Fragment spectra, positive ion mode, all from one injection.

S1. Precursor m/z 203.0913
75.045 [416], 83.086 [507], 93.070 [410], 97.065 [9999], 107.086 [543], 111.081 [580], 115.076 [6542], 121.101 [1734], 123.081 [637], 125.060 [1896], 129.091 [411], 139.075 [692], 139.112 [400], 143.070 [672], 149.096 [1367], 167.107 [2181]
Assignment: Composition C9H15O5+; not identified further. RT = 183 s.
Fragment ions: 75.045 C3H7O2+; 83.086 C6H11+; 93.070 C7H9+; 97.065 C6H9O+; 107.086 C8H11+ (CH4O5 lost); 111.081 C7H11O+ (C2H4O4 lost); 115.076 C6H11O2+ (C3H4O3 lost); 125.060 C7H9O2+ (C2H6O3 lost); 129.091 C7H13O2+ (C2H2O3 lost); 139.075 C8H11O2+ (CH2O2 + H2O lost); 143.070 C7H11O3+ (C2H4O2 lost)

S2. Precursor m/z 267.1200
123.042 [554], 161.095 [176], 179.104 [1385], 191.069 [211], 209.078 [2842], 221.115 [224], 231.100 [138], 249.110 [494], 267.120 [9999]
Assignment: Ion C12H20NaO5+, likely [M+Na]+ of C12H20O5; structure open. RT = 184 s.
Fragment ions: 123.042 C5H8NaO2+; 161.095 C9H14NaO+; 179.104 C9H16NaO2+ (C3H4O3 lost); 191.069 C9H12NaO3+ (C3H8O2 lost); 209.078 C9H14NaO4+ (C3H6O lost); 221.115 C11H18NaO3+ (CH2O2 lost); 249.110 C12H18NaO4+ (H2O lost); 267.120 C12H20NaO5+ precursor

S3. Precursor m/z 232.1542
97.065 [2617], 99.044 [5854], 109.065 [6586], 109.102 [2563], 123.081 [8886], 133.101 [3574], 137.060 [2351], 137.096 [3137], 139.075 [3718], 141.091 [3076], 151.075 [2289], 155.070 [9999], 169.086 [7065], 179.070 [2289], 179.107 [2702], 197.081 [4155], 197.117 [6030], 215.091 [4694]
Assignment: Composition C11H22NO4+; not identified further. RT = 185 s.
Fragment ions: 97.065 C6H9O+; 99.044 C5H7O2+; 109.065 C7H9O+; 109.102 C8H13+; 133.101 C10H13+ (CH9NO4 lost); 137.060 C8H9O2+ (C3H13NO2 lost); 139.075 C8H11O2+ (C3H11NO2 lost); 141.091 C8H13O2+ (C3H9NO2 lost); 151.075 C9H11O2+ (C2H11NO2 lost); 155.070 C8H11O3+ (C3H11NO lost); 169.086 C9H13O3+ (C2H9NO lost); 179.107 C11H15O2+ (2 H2O + NH3 lost); 197.117 C11H17O3+ (H2O + NH3 lost)

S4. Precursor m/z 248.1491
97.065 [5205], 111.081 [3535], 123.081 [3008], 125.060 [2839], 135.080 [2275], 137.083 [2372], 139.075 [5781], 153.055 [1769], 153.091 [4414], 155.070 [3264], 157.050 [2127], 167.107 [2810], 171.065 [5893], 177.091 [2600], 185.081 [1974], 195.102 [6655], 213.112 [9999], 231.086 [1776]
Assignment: Composition C11H22NO5+; not identified further. RT = 186 s.
Fragment ions: 97.065 C6H9O+; 111.081 C7H11O+; 125.060 C7H9O2+; 135.080 C9H11O+; 139.075 C8H11O2+; 153.055 C8H9O3+ (C3H13NO2 lost); 153.091 C9H13O2+ (C2H9NO3 lost); 155.070 C8H11O3+ (C3H11NO2 lost); 167.107 C10H15O2+ (CH7NO3 lost); 171.065 C8H11O4+ (C3H11NO lost); 177.091 C11H13O2+ (H9NO3 lost); 185.081 C9H13O4+ (C2H9NO lost); 195.102 C11H15O3+ (2 H2O + NH3 lost); 213.112 C11H17O4+ (H2O + NH3 lost)

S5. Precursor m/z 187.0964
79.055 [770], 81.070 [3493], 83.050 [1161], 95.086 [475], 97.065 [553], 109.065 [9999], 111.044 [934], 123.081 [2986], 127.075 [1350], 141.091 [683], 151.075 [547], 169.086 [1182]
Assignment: Composition C9H15O4+; not identified further. RT = 187 s.
Fragment ions: 79.055 C6H7+; 81.070 C6H9+; 83.050 C5H7O+; 95.086 C7H11+ (C2H4O4 lost); 97.065 C6H9O+ (C3H6O3 lost); 109.065 C7H9O+ (C2H6O3 lost); 111.044 C6H7O2+ (C3H8O2 lost); 127.075 C7H11O2+ (C2H4O2 lost); 141.091 C8H13O2+ (CH2O2 lost); 151.075 C9H11O2+ (2 H2O lost); 169.086 C9H13O3+ (H2O lost)

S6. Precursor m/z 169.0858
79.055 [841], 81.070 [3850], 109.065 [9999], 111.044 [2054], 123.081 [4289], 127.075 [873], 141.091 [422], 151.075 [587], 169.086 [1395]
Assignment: Composition C9H13O3+; not identified further. RT = 188 s.
Fragment ions: 79.055 C6H7+ (C3H6O3 lost); 81.070 C6H9+ (C3H4O3 lost); 109.065 C7H9O+ (C2H4O2 lost); 111.044 C6H7O2+ (C3H6O lost); 127.075 C7H11O2+ (C2H2O lost); 141.091 C8H13O2+ (CO lost); 151.075 C9H11O2+ (H2O lost); 169.086 C9H13O3+ precursor

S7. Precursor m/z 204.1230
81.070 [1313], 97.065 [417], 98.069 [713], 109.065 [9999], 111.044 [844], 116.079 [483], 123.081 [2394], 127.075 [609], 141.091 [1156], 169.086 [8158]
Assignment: Composition C9H18NO4+; not identified further. Likely class: Lactones. RT = 188 s.
Fragment ions: 81.070 C6H9+; 97.065 C6H9O+; 109.065 C7H9O+ (C2H9NO3 lost); 111.044 C6H7O2+ (C3H11NO2 lost); 127.075 C7H11O2+ (C2H7NO2 lost); 141.091 C8H13O2+ (CH5NO2 lost); 169.086 C9H13O3+ (H2O + NH3 lost)

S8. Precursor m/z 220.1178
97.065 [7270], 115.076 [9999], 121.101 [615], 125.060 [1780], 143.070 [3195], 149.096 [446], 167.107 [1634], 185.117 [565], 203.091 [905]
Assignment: Ion C9H18NO5+, likely [M+NH4]+ of C9H14O5; structure open. RT = 189 s.
Fragment ions: 97.065 C6H9O+; 115.076 C6H11O2+; 125.060 C7H9O2+ (C2H9NO3 lost); 143.070 C7H11O3+ (C2H7NO2 lost); 203.091 C9H15O5+ (NH3 lost)

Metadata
Acquired on: Q Exactive
Run details: method: positive mode; run type: blank
Study: Environmental Metabolomics from California Redtide April/May 2020
MassIVE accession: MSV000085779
